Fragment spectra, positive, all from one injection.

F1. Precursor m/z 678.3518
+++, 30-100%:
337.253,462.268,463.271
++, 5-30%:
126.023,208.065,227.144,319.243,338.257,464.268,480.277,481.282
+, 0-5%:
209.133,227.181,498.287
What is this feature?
Likely formula C32H55NO12S ([M+H]+, ion C32H56NO12S+). Likely class: Steroids and steroid derivatives. (p = 0.95). Retention 4.2 min.
Possible structures for C32H55NO12S [M+H]+ (probability): 43% CC(CCC(=O)NCCS(=O)(=O)O)C1CCC2C3C(O)CC4CC(OC5OC(CO)C(O)C(O)C5O)CCC4(C)C3CC(O)C12C; 57% other
Peak assignments: 337.253 C24H33O+; 319.243 C24H31+; 227.144 C16H19O+; 208.065 C7H14NO4S+; 126.023 C2H8NO3S+

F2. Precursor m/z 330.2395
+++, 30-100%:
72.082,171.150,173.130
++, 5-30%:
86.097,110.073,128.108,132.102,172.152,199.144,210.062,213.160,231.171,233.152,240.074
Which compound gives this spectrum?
Likely formula C16H31N3O4 ([M+H]+, ion C16H32N3O4+). (p = 0.94). Retention 2.8 min.
Possible structures for C16H31N3O4 [M+H]+ (probability): 30% Val-Val-Ile, CCC(C)C(NC(=O)C(NC(=O)C(N)C(C)C)C(C)C)C(=O)O; 9% Val-Val-Leu, CC(C)CC(NC(=O)C(NC(=O)C(N)C(C)C)C(C)C)C(=O)O; 61% other
Peak assignments: 233.152 C10H21N2O4+; 231.171 C11H23N2O3+; 213.160 C11H21N2O2+; 199.144 C10H19N2O2+; 173.130 C8H17N2O2+; 171.150 C9H19N2O+; 132.102 C6H14NO2+; 128.108 C7H14NO+; 86.097 C5H12N+; 72.082 C4H10N+

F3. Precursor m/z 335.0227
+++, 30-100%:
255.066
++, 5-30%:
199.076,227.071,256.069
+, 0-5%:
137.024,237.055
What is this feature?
Likely formula C15H10O7S ([M+H]+, ion C15H11O7S+). (p = 0.98). Retention 3.3 min.
Possible structures for C15H10O7S [M+H]+ (probability): 19% [3-(4-hydroxyphenyl)-4-oxochromen-7-yl] hydrogen sulfate, O=c1c(-c2ccc(O)cc2)coc2cc(OS(=O)(=O)O)ccc12; 12% Daidzein 4'-sulfate, O=c1c(-c2ccc(OS(=O)(=O)O)cc2)coc2cc(O)ccc12; 69% other
Peak assignments: 255.066 C15H11O4+; 227.071 C14H11O3+; 199.076 C13H11O2+; 137.024 C7H5O3+

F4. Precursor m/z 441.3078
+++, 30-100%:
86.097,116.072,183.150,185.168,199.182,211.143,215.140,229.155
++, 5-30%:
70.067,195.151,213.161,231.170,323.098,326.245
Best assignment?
Composition C22H41N4O5+; not identified further. (p = 0.96). Retention 3.4 min.
Peak assignments: 326.245 C17H32N3O3+; 229.155 C11H21N2O3+; 215.140 C10H19N2O3+; 213.161 C11H21N2O2+; 199.182 C11H23N2O+; 195.151 C11H19N2O+; 183.150 C10H19N2O+; 116.072 C5H10NO2+; 86.097 C5H12N+

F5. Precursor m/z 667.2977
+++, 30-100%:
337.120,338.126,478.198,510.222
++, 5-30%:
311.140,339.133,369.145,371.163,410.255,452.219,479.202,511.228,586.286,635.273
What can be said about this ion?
Likely formula C34H42N4O10 ([M+H]+, ion C34H43N4O10+). (p = 0.93). Retention 3.6 min.
Possible structures for C34H42N4O10 [M+H]+ (probability): 16% COC(=O)C1C(=O)c2c([nH]c(CC3NC(=O)C(C)=C3CCO)c2C)C1c1[nH]c(CC2NC(=O)C(C(O)CO)=C2C)c(C)c1CCC(=O)O (in silico); 84% other
Peak assignments: 635.273 C33H39N4O9+; 510.222 C24H34N2O10+•; 478.198 C26H28N3O6+; 452.219 C25H30N3O5+; 410.255 C22H36NO6+; 371.163 C20H23N2O5+; 369.145 C20H21N2O5+; 338.126 C16H20NO7+; 337.120 C19H17N2O4+; 311.140 C18H19N2O3+

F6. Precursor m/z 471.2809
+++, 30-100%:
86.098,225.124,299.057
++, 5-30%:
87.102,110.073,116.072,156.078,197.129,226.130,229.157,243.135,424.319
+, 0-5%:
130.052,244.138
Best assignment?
Likely formula C22H38N4O7 ([M+H]+, ion C22H39N4O7+). (p = 0.95). Retention 3.6 min.
Peak assignments: 243.135 C11H19N2O4+; 229.157 C11H21N2O3+; 225.124 C11H17N2O3+; 197.129 C10H17N2O2+; 156.078 C6H10N3O2+; 110.073 C5H8N3+; 86.098 C5H12N+

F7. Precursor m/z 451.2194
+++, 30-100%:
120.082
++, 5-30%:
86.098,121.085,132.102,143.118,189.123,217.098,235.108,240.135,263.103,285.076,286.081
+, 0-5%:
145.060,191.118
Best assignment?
Likely formula C21H30N4O7 ([M+H]+, ion C21H31N4O7+). (p = 0.99). Retention 3.1 min.
Possible structures for C21H30N4O7 [M+H]+ (probability): 15% CC(C)CC(NC(=O)CNC(=O)C(CC(=O)O)NC(=O)C(N)Cc1ccccc1)C(=O)O (in silico); 6% CCC(C)C(NC(=O)CNC(=O)C(CC(=O)O)NC(=O)C(N)Cc1ccccc1)C(=O)O (in silico); 79% other
Peak assignments: 286.081 C11H14N2O7+•; 263.103 C13H15N2O4+; 240.135 C11H18N3O3+; 235.108 C12H15N2O3+; 217.098 C12H13N2O2+; 191.118 C11H15N2O+; 189.123 C8H17N2O3+; 143.118 C7H15N2O+; 132.102 C6H14NO2+; 120.082 C8H10N+

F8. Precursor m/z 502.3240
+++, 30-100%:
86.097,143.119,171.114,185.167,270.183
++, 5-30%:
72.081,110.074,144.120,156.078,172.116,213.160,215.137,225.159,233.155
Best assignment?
Likely formula C23H43N5O7 ([M+H]+, ion C23H44N5O7+). (p = 0.94). Retention 3.1 min.
Peak assignments: 270.183 C13H24N3O3+; 233.155 C15H21O2+; 225.159 C10H19N5O+•; 213.160 C11H21N2O2+; 171.114 C8H15N2O2+; 156.078 C6H10N3O2+; 143.119 C7H15N2O+; 86.097 C5H12N+; 72.081 C4H10N+

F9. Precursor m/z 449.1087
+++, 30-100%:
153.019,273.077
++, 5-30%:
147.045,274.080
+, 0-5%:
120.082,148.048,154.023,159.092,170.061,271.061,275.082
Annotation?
Composition C21H21O11+; not identified further. Likely class: Flavonoids. (p = 0.98). Retention 3.5 min.
Peak assignments: 273.077 C15H13O5+; 153.019 C7H5O4+; 147.045 C9H7O2+

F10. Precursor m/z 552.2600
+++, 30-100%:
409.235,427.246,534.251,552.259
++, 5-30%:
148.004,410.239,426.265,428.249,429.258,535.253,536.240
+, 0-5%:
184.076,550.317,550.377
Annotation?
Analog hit: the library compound | CC(CCC(=O)NCCS(=O)(=O)O)C1CCC2C3C(O)CC4CC(=O)CCC4(C)C3CC(O)C12C | [M+Na]+ | delta +15.9949 | +O. Likely C26H43NO8S, observed as [M+Na]+. The scaffold is a hypothesis. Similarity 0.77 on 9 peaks. Retention 4.2 min.
Peak assignments: 552.259 C26H43NNaO8S+ (precursor); 534.251 C26H41NNaO7S+; 427.246 C24H36NaO5+

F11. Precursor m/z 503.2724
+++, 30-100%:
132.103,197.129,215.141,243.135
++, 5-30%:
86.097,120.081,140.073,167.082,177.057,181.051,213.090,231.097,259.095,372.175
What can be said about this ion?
Likely formula C22H38N4O9 ([M+H]+, ion C22H39N4O9+). (p = 0.91). Retention 2.8 min.
Possible structures for C22H38N4O9 [M+H]+ (probability): 27% CC(C)CC(N)C(=O)NC(CCC(=O)O)C(=O)NC(CCC(=O)O)C(=O)NC(CC(C)C)C(=O)O; 73% other
Peak assignments: 259.095 C10H15N2O6+; 243.135 C11H19N2O4+; 215.141 C10H19N2O3+; 213.090 C12H11N3O+•; 197.129 C10H17N2O2+; 181.051 C9H9O4+; 177.057 C13H7N+•; 167.082 C8H11N2O2+; 132.103 C6H14NO2+; 120.081 C8H10N+; 86.097 C5H12N+

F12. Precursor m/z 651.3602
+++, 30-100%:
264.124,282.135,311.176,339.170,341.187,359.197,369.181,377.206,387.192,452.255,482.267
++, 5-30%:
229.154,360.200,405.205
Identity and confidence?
Likely formula C32H50N4O10 ([M+H]+, ion C32H51N4O10+). Likely class: Carboxylic acids and derivatives. (p = 0.94). Retention 3.7 min.
Possible structures for C32H50N4O10 [M+H]+ (probability): 18% CC(C)CC(NC(=O)C(Cc1ccccc1)NCC(=O)C(O)C(O)C(O)CO)C(=O)NC(CC(C)C)C(=O)N1CCCC1C(=O)O (in silico); 82% other
Peak assignments: 405.205 C21H29N2O6+; 387.192 C21H27N2O5+; 369.181 C21H25N2O4+; 359.197 C20H27N2O4+; 341.187 C20H25N2O3+; 311.176 C19H23N2O2+; 282.135 C14H20NO5+; 264.124 C14H18NO4+; 229.154 C11H21N2O3+

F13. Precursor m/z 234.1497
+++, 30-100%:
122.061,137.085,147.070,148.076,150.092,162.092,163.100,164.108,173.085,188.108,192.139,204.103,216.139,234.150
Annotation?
Ion formula probably C14H20NO2+. (p = 0.89). Retention 3.6 min.
Peak assignments: 234.150 C14H20NO2+ (precursor); 216.139 C14H18NO+; 204.103 C12H14NO2+; 192.139 C12H18NO+; 188.108 C12H14NO+; 173.085 C11H11NO+•; 164.108 C10H14NO+; 163.100 C10H13NO+•; 162.092 C10H12NO+; 150.092 C9H12NO+; 148.076 C9H10NO+; 147.070 C9H9NO+•; 137.085 C8H11NO+•; 122.061 C7H8NO+

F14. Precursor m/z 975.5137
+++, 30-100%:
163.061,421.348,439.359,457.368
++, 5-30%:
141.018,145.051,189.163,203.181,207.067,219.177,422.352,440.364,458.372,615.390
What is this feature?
Likely formula C48H78O20 ([M+H]+, ion C48H79O20+). (p = 0.93). Retention 3.8 min.
Peak assignments: 615.390 C36H55O8+; 457.368 C30H49O3+; 439.359 C30H47O2+; 421.348 C30H45O+; 219.177 C15H23O+; 207.067 C11H11O4+; 203.181 C15H23+; 163.061 C6H11O5+; 141.018 C6H5O4+

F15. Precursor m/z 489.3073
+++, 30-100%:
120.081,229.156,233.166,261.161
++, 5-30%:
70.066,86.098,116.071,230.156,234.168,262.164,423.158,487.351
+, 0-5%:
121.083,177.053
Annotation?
Likely formula C26H40N4O5 ([M+H]+, ion C26H41N4O5+). (p = 0.98). Retention 3.8 min.
Peak assignments: 261.161 C15H21N2O2+; 233.166 C14H21N2O+; 230.156 C15H20NO+; 229.156 C11H21N2O3+; 120.081 C8H10N+; 116.071 C5H10NO2+; 86.098 C5H12N+; 70.066 C4H8N+

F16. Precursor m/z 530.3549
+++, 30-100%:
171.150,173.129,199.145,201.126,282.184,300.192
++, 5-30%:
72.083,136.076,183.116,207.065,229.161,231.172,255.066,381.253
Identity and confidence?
Likely formula C25H47N5O7 ([M+H]+, ion C25H48N5O7+). (p = 0.93). Retention 3.3 min.
Possible structures for C25H47N5O7 [M+H]+ (probability): 8% CC(C)CC(NC(=O)C(NC(=O)C(NC(=O)C(NC(=O)C(N)C(C)C)C(C)C)C(C)O)C(C)C)C(=O)O (in silico); 4% CCC(C)C(NC(=O)C(NC(=O)C(NC(=O)C(NC(=O)C(N)C(C)C)C(C)C)C(C)O)C(C)C)C(=O)O (in silico); 88% other
Peak assignments: 381.253 C19H33N4O4+; 300.192 C14H26N3O4+; 282.184 C14H24N3O3+; 255.066 C15H11O4+; 231.172 C11H23N2O3+; 229.161 C16H21O+; 207.065 C9H9N3O3+•; 201.126 C9H17N2O3+; 199.145 C10H19N2O2+; 173.129 C8H17N2O2+; 171.150 C9H19N2O+; 136.076 C8H10NO+

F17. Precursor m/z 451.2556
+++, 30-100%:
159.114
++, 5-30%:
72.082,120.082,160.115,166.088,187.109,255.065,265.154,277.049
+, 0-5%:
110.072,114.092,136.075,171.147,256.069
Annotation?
Likely formula C22H34N4O6 ([M+H]+, ion C22H35N4O6+). Likely class: Polypeptides. (p = 0.96). Retention 3.2 min.
Possible structures for C22H34N4O6 [M+H]+ (probability): 22% CC(C)C(NC(=O)C(N)CO)C(=O)NC(C(=O)NC(Cc1ccccc1)C(=O)O)C(C)C (in silico); 78% other
Peak assignments: 265.154 C14H21N2O3+; 187.109 C8H15N2O3+; 166.088 C9H12NO2+; 159.114 C7H15N2O2+; 120.082 C8H10N+; 110.072 C5H8N3+

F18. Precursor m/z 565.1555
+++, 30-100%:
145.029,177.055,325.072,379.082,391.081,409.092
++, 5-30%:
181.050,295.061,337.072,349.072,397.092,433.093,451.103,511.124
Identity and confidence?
Likely formula C26H28O14 ([M+H]+, ion C26H29O14+). (p = 0.90). Retention 3.0 min.
Peak assignments: 511.124 C26H23O11+; 451.103 C24H19O9+; 433.093 C24H17O8+; 397.092 C21H17O8+; 337.072 C19H13O6+; 325.072 C18H13O6+; 295.061 C17H11O5+; 181.050 C9H9O4+; 177.055 C10H9O3+; 145.029 C9H5O2+

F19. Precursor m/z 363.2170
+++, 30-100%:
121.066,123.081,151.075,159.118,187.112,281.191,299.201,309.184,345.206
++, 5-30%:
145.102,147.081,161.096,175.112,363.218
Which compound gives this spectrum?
Likely formula C21H30O5 ([M+H]+, ion C21H31O5+). (p = 0.96). Retention 4.3 min.
Possible structures for C21H30O5 [M+H]+ (probability): 13% Hydrocortisone, CC12CCC(=O)C=C1CCC1C2C(O)CC2(C)C1CCC2(O)C(=O)CO; 7% 6-Hydroxycorticosterone, CC12CCC(=O)C=C1C(O)CC1C2C(O)CC2(C)C(C(=O)CO)CCC12; 6% CC12CCC(=O)C=C1CCC1C2C(O)CC2(C=O)C(C(O)CO)CCC12; 5% CC12CCC(=O)C=C1CCC1C2C(O)CC2(C)C(C(=O)C(O)O)CCC12; 69% other
Peak assignments: 363.218 C21H31O5+ (precursor); 345.206 C21H29O4+; 299.201 C20H27O2+; 281.191 C20H25O+; 187.112 C13H15O+; 175.112 C12H15O+; 161.096 C11H13O+; 159.118 C12H15+; 151.075 C9H11O2+; 147.081 C10H11O+; 145.102 C11H13+; 123.081 C8H11O+; 121.066 C8H9O+

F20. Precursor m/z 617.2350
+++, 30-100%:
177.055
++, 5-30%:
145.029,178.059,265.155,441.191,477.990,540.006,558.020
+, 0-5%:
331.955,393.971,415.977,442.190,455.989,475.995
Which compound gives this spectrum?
Likely formula C30H36N2O12 ([M+H]+, ion C30H37N2O12+). (p = 0.92). Retention 3.5 min.
Possible structures for C30H36N2O12 [M+H]+ (probability): 18% COc1cc(C=CC(=O)NCCCCNC(=O)C=Cc2ccc(OC3OC(C(=O)O)C(O)C(O)C3O)c(OC)c2)ccc1O (in silico); 82% other
Peak assignments: 265.155 C14H21N2O3+; 177.055 C10H9O3+; 145.029 C9H5O2+

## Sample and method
Source: Mus musculus
MS platform: maXis
Run details: health: healthy; method: C18 reverse phase, positive ESI, Bruker maXis Impact; sex: male; material: feces; time: day 0; extract: 50% methanol; treatment: Salmonella infection
Title: SEED - Mouse Fecal Samples
Accession: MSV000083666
